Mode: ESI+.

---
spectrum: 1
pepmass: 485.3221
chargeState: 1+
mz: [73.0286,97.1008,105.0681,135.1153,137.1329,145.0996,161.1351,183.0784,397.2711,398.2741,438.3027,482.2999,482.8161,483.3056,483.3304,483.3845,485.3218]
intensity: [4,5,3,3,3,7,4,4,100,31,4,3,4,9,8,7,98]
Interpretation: Likely formula C28H46O5 ([M+Na]+, ion C28H46NaO5+). Estimated probability 0.93. RT = 5.9 min.
Peak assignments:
  m/z 485.3218 C28H46NaO5+ precursor
  m/z 97.1008 C7H13+
Possible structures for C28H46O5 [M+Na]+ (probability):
  CCCC(=O)OC1CCC2(C)C(C1)CC(O)C1C2CCC2(C)C(C(C)CCC(=O)O)CCC12 (in silico), p=0.06
  CC(CCC(=O)OCC=CCO)C1CCC2C3CCC4CC(O)CCC4(C)C3CC(O)C12C, p=0.04
  CCCC(=O)OC1CCC2(C)C(CCC3C2CC(O)C2(C)C(C(C)CCC(=O)O)CCC32)C1 (in silico), p=0.04
  not listed, p=0.86

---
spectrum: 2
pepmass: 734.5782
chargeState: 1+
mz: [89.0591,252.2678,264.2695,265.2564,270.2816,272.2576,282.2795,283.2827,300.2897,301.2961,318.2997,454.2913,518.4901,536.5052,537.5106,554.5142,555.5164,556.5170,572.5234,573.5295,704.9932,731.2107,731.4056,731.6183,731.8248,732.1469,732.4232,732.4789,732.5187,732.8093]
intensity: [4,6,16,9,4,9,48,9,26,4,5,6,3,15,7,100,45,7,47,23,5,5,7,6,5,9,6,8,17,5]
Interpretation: Likely formula C40H79NO10 ([M+H]+, ion C40H80NO10+). Likely class: Sphingolipids. Estimated probability 0.96. RT = 8.1 min.
Peak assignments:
  m/z 572.5234 C34H70NO5+
  m/z 554.5142 C34H68NO4+
  m/z 536.5052 C34H66NO3+
  m/z 318.2997 C18H40NO3+
  m/z 300.2897 C18H38NO2+
  m/z 282.2795 C18H36NO+
  m/z 272.2576 C16H34NO2+
  m/z 264.2695 C18H34N+
  m/z 252.2678 C17H34N+

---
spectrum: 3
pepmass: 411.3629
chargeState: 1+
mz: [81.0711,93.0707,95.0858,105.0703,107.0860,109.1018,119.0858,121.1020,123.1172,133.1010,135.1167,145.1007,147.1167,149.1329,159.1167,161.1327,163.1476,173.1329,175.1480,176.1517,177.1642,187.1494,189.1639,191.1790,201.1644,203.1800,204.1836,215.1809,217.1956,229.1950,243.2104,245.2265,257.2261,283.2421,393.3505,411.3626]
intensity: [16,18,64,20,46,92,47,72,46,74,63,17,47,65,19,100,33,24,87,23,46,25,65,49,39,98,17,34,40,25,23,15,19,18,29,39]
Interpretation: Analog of Soyaspongenol C (CC1(C)C=CC2(C)CCC3(C)C(=CCC4C5(C)CCC(O)C(C)(CO)C5CCC43C)C2C1); mass difference -30.0106, -CH2O. Likely C29H46O, observed as [M+H]+. The link is tentative. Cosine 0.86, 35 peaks. RT = 6.6 min.
Peak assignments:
  m/z 411.3626 C29H47O+ precursor
  m/z 393.3505 C29H45+ loss of H2O
  m/z 283.2421 C21H31+
  m/z 257.2261 C19H29+
  m/z 229.1950 C17H25+
  m/z 217.1956 C16H25+
  m/z 215.1809 C16H23+
  m/z 203.1800 C15H23+
  m/z 201.1644 C15H21+
  m/z 191.1790 C14H23+
  m/z 189.1639 C14H21+
  m/z 187.1494 C14H19+
  m/z 177.1642 C13H21+
  m/z 175.1480 C13H19+
  m/z 173.1329 C13H17+
  m/z 163.1476 C12H19+
  m/z 161.1327 C12H17+
  m/z 159.1167 C12H15+
  m/z 149.1329 C11H17+
  m/z 147.1167 C11H15+
  m/z 145.1007 C11H13+
  m/z 135.1167 C10H15+
  m/z 133.1010 C10H13+
  m/z 123.1172 C9H15+
  m/z 121.1020 C9H13+
  m/z 119.0858 C9H11+
  m/z 109.1018 C8H13+
  m/z 107.0860 C8H11+
  m/z 105.0703 C8H9+
  m/z 95.0858 C7H11+
  m/z 93.0707 C7H9+
  m/z 81.0711 C6H9+

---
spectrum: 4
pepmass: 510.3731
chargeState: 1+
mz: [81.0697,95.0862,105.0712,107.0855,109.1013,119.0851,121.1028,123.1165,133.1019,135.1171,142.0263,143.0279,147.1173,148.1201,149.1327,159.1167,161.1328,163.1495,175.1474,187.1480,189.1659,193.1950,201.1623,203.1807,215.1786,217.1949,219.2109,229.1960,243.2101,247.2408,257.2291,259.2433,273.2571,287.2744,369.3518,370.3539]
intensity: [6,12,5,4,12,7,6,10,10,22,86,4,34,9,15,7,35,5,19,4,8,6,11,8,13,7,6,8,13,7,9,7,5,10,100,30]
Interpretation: C29H52NO4P, [M+H]+, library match (level 2). SMILES CC(C)CCCC(C)C1CCC2C3CC=C4CC(OP(=O)(O)OCCN)CCC4(C)C3CCC12C A positional isomer or stereoisomer could give the same spectrum. RT = 6.3 min.
Peak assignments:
  m/z 369.3518 C27H45+ (piece *C1CCC2(C)C(=CCC3C2CCC2(C)C(C(C)CCCC(C)C)CCC32)C1)
  m/z 287.2744 C21H35+
  m/z 273.2571 C20H33+
  m/z 259.2433 C19H31+
  m/z 247.2408 C18H31+
  m/z 243.2101 C18H27+
  m/z 229.1960 C17H25+
  m/z 219.2109 C16H27+
  m/z 217.1949 C16H25+
  m/z 215.1786 C16H23+
  m/z 203.1807 C15H23+
  m/z 201.1623 C15H21+
  m/z 187.1480 C14H19+
  m/z 175.1474 C13H19+
  m/z 163.1495 C12H19+
  m/z 161.1328 C12H17+
  m/z 159.1167 C12H15+
  m/z 149.1327 C11H17+
  m/z 147.1173 C11H15+
  m/z 142.0263 C2H9NO4P+
  m/z 135.1171 C10H15+
  m/z 133.1019 C10H13+
  m/z 123.1165 C9H15+
  m/z 119.0851 C9H11+
  m/z 109.1013 C8H13+
  m/z 107.0855 C8H11+
  m/z 105.0712 C8H9+
  m/z 95.0862 C7H11+
  m/z 81.0697 C6H9+

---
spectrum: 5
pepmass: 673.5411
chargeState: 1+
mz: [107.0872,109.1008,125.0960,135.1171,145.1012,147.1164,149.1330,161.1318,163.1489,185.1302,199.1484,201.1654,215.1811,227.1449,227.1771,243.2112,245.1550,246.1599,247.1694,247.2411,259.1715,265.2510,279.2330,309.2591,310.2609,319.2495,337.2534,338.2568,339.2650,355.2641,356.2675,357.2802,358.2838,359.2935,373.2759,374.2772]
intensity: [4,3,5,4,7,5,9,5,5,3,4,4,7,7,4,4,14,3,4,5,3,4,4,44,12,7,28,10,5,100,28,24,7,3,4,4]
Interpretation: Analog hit: *OC1CCC2(C)C(C1)CC(O)C1C2CC(O)C2(C)C(C(C)CCC(=O)O)CCC12 with * = one 12:1 acyl chain | [M+H]+ | delta +84.0939 | +C6H12. Formula C42H72O6, [M+H]+. The formula is firmer than the structure. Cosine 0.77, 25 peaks. RT = 8.3 min.
Peak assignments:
  m/z 373.2759 C24H37O3+
  m/z 357.2802 C24H37O2+
  m/z 355.2641 C24H35O2+
  m/z 337.2534 C24H33O+
  m/z 309.2591 C23H33+
  m/z 279.2330 C18H31O2+
  m/z 265.2510 C18H33O+
  m/z 259.1715 C17H23O2+
  m/z 247.2411 C18H31+
  m/z 247.1694 C16H23O2+
  m/z 245.1550 C16H21O2+
  m/z 243.2112 C18H27+
  m/z 227.1449 C16H19O+
  m/z 215.1811 C16H23+
  m/z 201.1654 C15H21+
  m/z 199.1484 C15H19+
  m/z 163.1489 C12H19+
  m/z 161.1318 C12H17+
  m/z 147.1164 C11H15+
  m/z 145.1012 C11H13+

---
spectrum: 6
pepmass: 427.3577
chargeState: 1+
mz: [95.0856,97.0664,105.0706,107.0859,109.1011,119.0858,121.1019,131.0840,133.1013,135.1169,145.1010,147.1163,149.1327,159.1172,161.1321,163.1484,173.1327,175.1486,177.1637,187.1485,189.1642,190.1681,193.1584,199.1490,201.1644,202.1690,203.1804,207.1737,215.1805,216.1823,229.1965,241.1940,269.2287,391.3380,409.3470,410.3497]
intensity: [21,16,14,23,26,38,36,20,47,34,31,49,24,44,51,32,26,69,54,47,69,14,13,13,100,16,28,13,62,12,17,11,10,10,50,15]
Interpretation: The ion is C29H47O2+. Estimated probability 1.00. RT = 6.7 min.
Peak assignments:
  m/z 409.3470 C29H45O+ loss of H2O
  m/z 391.3380 C29H43+ loss of 2 H2O
  m/z 269.2287 C20H29+
  m/z 241.1940 C18H25+
  m/z 229.1965 C17H25+
  m/z 215.1805 C16H23+
  m/z 207.1737 C14H23O+
  m/z 203.1804 C15H23+
  m/z 201.1644 C15H21+
  m/z 199.1490 C15H19+
  m/z 193.1584 C13H21O+
  m/z 189.1642 C14H21+
  m/z 187.1485 C14H19+
  m/z 177.1637 C13H21+
  m/z 175.1486 C13H19+
  m/z 173.1327 C13H17+
  m/z 163.1484 C12H19+
  m/z 161.1321 C12H17+
  m/z 159.1172 C12H15+
  m/z 149.1327 C11H17+
  m/z 147.1163 C11H15+
  m/z 145.1010 C11H13+
  m/z 135.1169 C10H15+
  m/z 133.1013 C10H13+
  m/z 121.1019 C9H13+
  m/z 119.0858 C9H11+
  m/z 109.1011 C8H13+
  m/z 107.0859 C8H11+
  m/z 105.0706 C8H9+
  m/z 95.0856 C7H11+

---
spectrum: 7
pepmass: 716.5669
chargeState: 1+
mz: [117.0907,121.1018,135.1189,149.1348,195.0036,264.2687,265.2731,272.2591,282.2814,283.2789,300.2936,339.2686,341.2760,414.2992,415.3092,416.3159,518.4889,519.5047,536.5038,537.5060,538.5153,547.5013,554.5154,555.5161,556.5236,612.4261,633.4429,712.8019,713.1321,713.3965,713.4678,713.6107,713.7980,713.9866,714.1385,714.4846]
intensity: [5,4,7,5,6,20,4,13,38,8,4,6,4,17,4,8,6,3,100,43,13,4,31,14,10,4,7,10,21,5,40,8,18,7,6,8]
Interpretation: Likely formula C40H77NO9 ([M+H]+, ion C40H78NO9+). Likely class: Sphingolipids. Estimated probability 0.93. RT = 8.4 min.
Peak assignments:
  m/z 554.5154 C34H68NO4+
  m/z 538.5153 C34H68NO3+
  m/z 536.5038 C34H66NO3+
  m/z 518.4889 C34H64NO2+
  m/z 339.2686 C24H35O+
  m/z 282.2814 C18H36NO+
  m/z 272.2591 C16H34NO2+
  m/z 264.2687 C18H34N+
  m/z 117.0907 C6H13O2+

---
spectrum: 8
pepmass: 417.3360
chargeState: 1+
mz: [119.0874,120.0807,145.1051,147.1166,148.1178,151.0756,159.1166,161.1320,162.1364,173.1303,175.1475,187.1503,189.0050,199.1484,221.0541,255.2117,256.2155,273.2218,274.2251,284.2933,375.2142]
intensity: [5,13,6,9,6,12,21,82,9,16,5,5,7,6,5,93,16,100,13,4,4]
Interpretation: Level 3: C27H44O3 | [M+H]+ | Tigogenin or isomer | CC1CCC2(OC1)OC1CC3C4CCC5CC(O)CCC5(C)C4CCC3(C)C1C2C. Compound class: Lipids and lipid-like molecules / Prenol lipids. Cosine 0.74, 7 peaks. RT = 7.2 min.
Peak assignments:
  m/z 273.2218 C19H29O+
  m/z 255.2117 C19H27+
  m/z 161.1320 C12H17+
  m/z 159.1166 C12H15+
  m/z 147.1166 C11H15+

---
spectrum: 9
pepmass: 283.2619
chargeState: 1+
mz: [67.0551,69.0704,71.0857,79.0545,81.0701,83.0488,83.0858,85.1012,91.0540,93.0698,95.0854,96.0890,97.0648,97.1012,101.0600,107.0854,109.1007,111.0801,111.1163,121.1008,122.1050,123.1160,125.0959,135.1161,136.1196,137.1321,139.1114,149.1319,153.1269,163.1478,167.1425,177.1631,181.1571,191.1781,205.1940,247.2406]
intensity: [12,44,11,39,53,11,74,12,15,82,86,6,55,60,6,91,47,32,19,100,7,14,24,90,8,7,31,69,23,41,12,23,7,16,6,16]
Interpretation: The ion is C18H35O2+. Likely class: Fatty Acyls. Estimated probability 1.00. RT = 5.5 min.
Peak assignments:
  m/z 247.2406 C18H31+ loss of 2 H2O
  m/z 205.1940 C15H25+ loss of C3H10O2
  m/z 167.1425 C11H19O+
  m/z 153.1269 C10H17O+
  m/z 149.1319 C11H17+
  m/z 139.1114 C9H15O+
  m/z 137.1321 C10H17+
  m/z 135.1161 C10H15+
  m/z 125.0959 C8H13O+
  m/z 123.1160 C9H15+
  m/z 121.1008 C9H13+
  m/z 111.1163 C8H15+
  m/z 111.0801 C7H11O+
  m/z 109.1007 C8H13+
  m/z 107.0854 C8H11+
  m/z 101.0600 C5H9O2+
  m/z 97.1012 C7H13+
  m/z 97.0648 C6H9O+
  m/z 95.0854 C7H11+
  m/z 93.0698 C7H9+
  m/z 91.0540 C7H7+
  m/z 85.1012 C6H13+
  m/z 83.0858 C6H11+
  m/z 83.0488 C5H7O+
  m/z 81.0701 C6H9+
  m/z 79.0545 C6H7+
  m/z 71.0857 C5H11+
  m/z 69.0704 C5H9+
  m/z 67.0551 C5H7+

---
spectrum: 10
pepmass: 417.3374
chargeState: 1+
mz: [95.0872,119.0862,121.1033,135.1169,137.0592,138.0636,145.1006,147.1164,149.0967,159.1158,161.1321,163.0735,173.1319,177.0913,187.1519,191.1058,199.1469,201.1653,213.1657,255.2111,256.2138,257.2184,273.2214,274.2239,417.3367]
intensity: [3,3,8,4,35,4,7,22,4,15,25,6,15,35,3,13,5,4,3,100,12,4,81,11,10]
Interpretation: [M+H]+ of C27H44O3. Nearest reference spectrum Tigogenin, CC1CCC2(OC1)OC1CC3C4CCC5CC(O)CCC5(C)C4CCC3(C)C1C2C; the fit is partial, so an isomer is as likely. (Lipids and lipid-like molecules > Prenol lipids). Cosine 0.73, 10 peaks. RT = 7.0 min.
Peak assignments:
  m/z 417.3367 C27H45O3+ precursor
  m/z 273.2214 C19H29O+
  m/z 255.2111 C19H27+
  m/z 173.1319 C13H17+
  m/z 161.1321 C12H17+
  m/z 159.1158 C12H15+
  m/z 147.1164 C11H15+
  m/z 145.1006 C11H13+
  m/z 135.1169 C10H15+

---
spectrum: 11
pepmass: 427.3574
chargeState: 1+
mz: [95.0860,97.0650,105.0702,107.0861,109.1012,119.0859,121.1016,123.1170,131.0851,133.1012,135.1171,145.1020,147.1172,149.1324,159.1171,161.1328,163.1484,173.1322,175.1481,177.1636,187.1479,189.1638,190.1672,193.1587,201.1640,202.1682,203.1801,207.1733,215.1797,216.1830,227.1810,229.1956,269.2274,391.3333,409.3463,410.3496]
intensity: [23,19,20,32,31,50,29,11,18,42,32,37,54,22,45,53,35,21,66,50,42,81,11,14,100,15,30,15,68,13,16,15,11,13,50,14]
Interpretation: The ion is C29H47O2+. Estimated probability 1.00. RT = 6.7 min.
Peak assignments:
  m/z 409.3463 C29H45O+ loss of H2O
  m/z 391.3333 C29H43+ loss of 2 H2O
  m/z 269.2274 C20H29+
  m/z 229.1956 C17H25+
  m/z 227.1810 C17H23+
  m/z 215.1797 C16H23+
  m/z 207.1733 C14H23O+
  m/z 203.1801 C15H23+
  m/z 201.1640 C15H21+
  m/z 193.1587 C13H21O+
  m/z 189.1638 C14H21+
  m/z 187.1479 C14H19+
  m/z 177.1636 C13H21+
  m/z 175.1481 C13H19+
  m/z 173.1322 C13H17+
  m/z 163.1484 C12H19+
  m/z 161.1328 C12H17+
  m/z 159.1171 C12H15+
  m/z 149.1324 C11H17+
  m/z 147.1172 C11H15+
  m/z 145.1020 C11H13+
  m/z 135.1171 C10H15+
  m/z 133.1012 C10H13+
  m/z 131.0851 C10H11+
  m/z 123.1170 C9H15+
  m/z 121.1016 C9H13+
  m/z 119.0859 C9H11+
  m/z 109.1012 C8H13+
  m/z 107.0861 C8H11+
  m/z 105.0702 C8H9+
  m/z 97.0650 C6H9O+
  m/z 95.0860 C7H11+

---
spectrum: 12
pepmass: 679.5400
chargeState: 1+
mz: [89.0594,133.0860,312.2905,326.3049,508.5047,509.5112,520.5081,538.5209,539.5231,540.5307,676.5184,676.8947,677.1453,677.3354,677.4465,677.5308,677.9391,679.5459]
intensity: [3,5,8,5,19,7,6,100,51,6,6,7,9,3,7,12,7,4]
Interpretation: Likely formula C36H75N2O7P ([M+H]+, ion C36H76N2O7P+). Likely class: Organic phosphoric acids and derivatives. Estimated probability 0.93. RT = 8.0 min.
Peak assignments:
  m/z 679.5459 C36H76N2O7P+ precursor
  m/z 538.5209 C34H68NO3+
  m/z 520.5081 C34H66NO2+
  m/z 326.3049 C20H40NO2+
  m/z 312.2905 C19H38NO2+

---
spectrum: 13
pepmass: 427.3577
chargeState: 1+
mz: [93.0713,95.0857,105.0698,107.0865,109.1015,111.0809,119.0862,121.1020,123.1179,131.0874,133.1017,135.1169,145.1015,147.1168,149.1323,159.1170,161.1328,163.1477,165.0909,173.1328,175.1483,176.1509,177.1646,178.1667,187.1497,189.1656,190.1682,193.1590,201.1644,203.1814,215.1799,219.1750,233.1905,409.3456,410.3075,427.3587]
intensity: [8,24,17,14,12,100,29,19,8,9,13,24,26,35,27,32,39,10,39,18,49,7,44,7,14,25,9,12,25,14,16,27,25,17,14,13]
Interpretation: Likely formula C29H46O2 ([M+H]+, ion C29H47O2+). Estimated probability 0.78. RT = 5.7 min.
Peak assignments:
  m/z 427.3587 C29H47O2+ precursor
  m/z 409.3456 C29H45O+ loss of H2O
  m/z 233.1905 C16H25O+
  m/z 219.1750 C15H23O+
  m/z 215.1799 C16H23+
  m/z 201.1644 C15H21+
  m/z 193.1590 C13H21O+
  m/z 187.1497 C14H19+
  m/z 177.1646 C13H21+
  m/z 175.1483 C13H19+
  m/z 173.1328 C13H17+
  m/z 165.0909 C10H13O2+
  m/z 163.1477 C12H19+
  m/z 161.1328 C12H17+
  m/z 159.1170 C12H15+
  m/z 149.1323 C11H17+
  m/z 147.1168 C11H15+
  m/z 145.1015 C11H13+
  m/z 135.1169 C10H15+
  m/z 133.1017 C10H13+
  m/z 123.1179 C9H15+
  m/z 121.1020 C9H13+
  m/z 119.0862 C9H11+
  m/z 111.0809 C7H11O+
  m/z 109.1015 C8H13+
  m/z 107.0865 C8H11+
  m/z 105.0698 C8H9+
  m/z 95.0857 C7H11+

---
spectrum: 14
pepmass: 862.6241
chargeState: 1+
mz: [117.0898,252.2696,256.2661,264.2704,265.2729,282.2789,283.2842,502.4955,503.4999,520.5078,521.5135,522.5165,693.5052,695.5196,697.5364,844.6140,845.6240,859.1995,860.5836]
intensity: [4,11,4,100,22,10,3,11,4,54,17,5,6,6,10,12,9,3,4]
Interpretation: Hex2Cer 18:1;O2/16:0, C46H87NO13, [M+H]+ (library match). Class: dihexosylceramide. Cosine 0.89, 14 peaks. RT = 8.3 min.
Peak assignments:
  m/z 844.6140 C46H86NO12+ loss of H2O
  m/z 520.5078 C34H66NO2+
  m/z 502.4955 C34H64NO+
  m/z 282.2789 C18H36NO+
  m/z 264.2704 C18H34N+
  m/z 252.2696 C17H34N+

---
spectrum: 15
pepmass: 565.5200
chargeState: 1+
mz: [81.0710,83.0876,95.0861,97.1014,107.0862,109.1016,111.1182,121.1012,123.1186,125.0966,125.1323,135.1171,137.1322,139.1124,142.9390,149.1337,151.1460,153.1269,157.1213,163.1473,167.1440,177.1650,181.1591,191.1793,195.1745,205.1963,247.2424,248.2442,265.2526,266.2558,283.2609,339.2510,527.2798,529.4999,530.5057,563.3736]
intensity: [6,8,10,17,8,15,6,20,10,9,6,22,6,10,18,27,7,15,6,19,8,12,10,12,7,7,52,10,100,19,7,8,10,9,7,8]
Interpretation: The ion is C36H69O4+. Likely class: Fatty Acyls. Estimated probability 1.00. RT = 7.2 min.
Peak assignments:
  m/z 529.4999 C36H65O2+ loss of 2 H2O
  m/z 339.2510 C20H35O4+
  m/z 283.2609 C18H35O2+
  m/z 265.2526 C18H33O+
  m/z 247.2424 C18H31+
  m/z 205.1963 C15H25+
  m/z 195.1745 C13H23O+
  m/z 191.1793 C14H23+
  m/z 181.1591 C12H21O+
  m/z 177.1650 C13H21+
  m/z 167.1440 C11H19O+
  m/z 163.1473 C12H19+
  m/z 157.1213 C9H17O2+
  m/z 153.1269 C10H17O+
  m/z 149.1337 C11H17+
  m/z 139.1124 C9H15O+
  m/z 137.1322 C10H17+
  m/z 135.1171 C10H15+
  m/z 125.1323 C9H17+
  m/z 125.0966 C8H13O+
  m/z 121.1012 C9H13+
  m/z 111.1182 C8H15+
  m/z 109.1016 C8H13+
  m/z 107.0862 C8H11+
  m/z 97.1014 C7H13+
  m/z 95.0861 C7H11+
  m/z 81.0710 C6H9+

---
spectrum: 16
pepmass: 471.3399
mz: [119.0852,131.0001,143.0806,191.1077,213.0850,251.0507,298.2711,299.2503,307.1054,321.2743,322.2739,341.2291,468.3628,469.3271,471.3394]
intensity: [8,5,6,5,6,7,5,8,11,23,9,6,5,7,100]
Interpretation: Not annotated. RT = 5.9 min

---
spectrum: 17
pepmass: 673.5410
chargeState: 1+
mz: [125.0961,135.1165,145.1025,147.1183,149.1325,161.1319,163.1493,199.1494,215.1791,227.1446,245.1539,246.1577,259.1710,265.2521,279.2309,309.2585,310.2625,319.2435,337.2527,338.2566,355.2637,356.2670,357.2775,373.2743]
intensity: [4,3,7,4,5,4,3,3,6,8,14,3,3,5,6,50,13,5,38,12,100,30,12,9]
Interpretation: Likely formula C42H72O6 ([M+H]+, ion C42H73O6+). Likely class: Steroids and steroid derivatives. Estimated probability 0.96. RT = 8.3 min.
Peak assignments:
  m/z 373.2743 C24H37O3+
  m/z 357.2775 C24H37O2+
  m/z 355.2637 C24H35O2+
  m/z 337.2527 C24H33O+
  m/z 319.2435 C24H31+
  m/z 309.2585 C23H33+
  m/z 279.2309 C18H31O2+
  m/z 265.2521 C18H33O+
  m/z 245.1539 C16H21O2+
  m/z 227.1446 C16H19O+
  m/z 215.1791 C16H23+
  m/z 149.1325 C11H17+
  m/z 145.1025 C11H13+
  m/z 125.0961 C8H13O+
Possible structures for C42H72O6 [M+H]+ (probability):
  CCCCCCC(O)CCCCCCCCCCC(=O)OC1CCC2(C)C(CCC3C2CC(=O)C2(C)C(C(C)CCC(=O)O)CCC32)C1 (in silico), p=0.09
  CCCCCCCCC=CCCCCCCCC(=O)OC1CCC2(C)C(C1)CC(O)C1C2CC(O)C2(C)C(C(C)CCC(=O)O)CCC12, p=0.07
  not listed, p=0.84

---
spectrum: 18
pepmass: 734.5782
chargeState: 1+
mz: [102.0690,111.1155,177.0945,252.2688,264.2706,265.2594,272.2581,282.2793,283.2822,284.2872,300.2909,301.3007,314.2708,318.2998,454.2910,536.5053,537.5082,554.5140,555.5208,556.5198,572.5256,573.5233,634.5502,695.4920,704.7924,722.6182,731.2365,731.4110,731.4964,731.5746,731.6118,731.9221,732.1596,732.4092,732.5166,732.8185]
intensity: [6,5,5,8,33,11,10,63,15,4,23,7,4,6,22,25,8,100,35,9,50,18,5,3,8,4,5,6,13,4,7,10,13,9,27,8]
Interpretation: Likely formula C40H79NO10 ([M+H]+, ion C40H80NO10+). Likely class: Sphingolipids. Estimated probability 0.95. RT = 8.2 min.
Peak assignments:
  m/z 573.5233 C38H69O3+
  m/z 572.5256 C34H70NO5+
  m/z 554.5140 C34H68NO4+
  m/z 536.5053 C34H66NO3+
  m/z 318.2998 C18H40NO3+
  m/z 300.2909 C18H38NO2+
  m/z 282.2793 C18H36NO+
  m/z 272.2581 C16H34NO2+
  m/z 264.2706 C18H34N+
  m/z 252.2688 C17H34N+
  m/z 111.1155 C8H15+

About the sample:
Sample metadata: blank injection
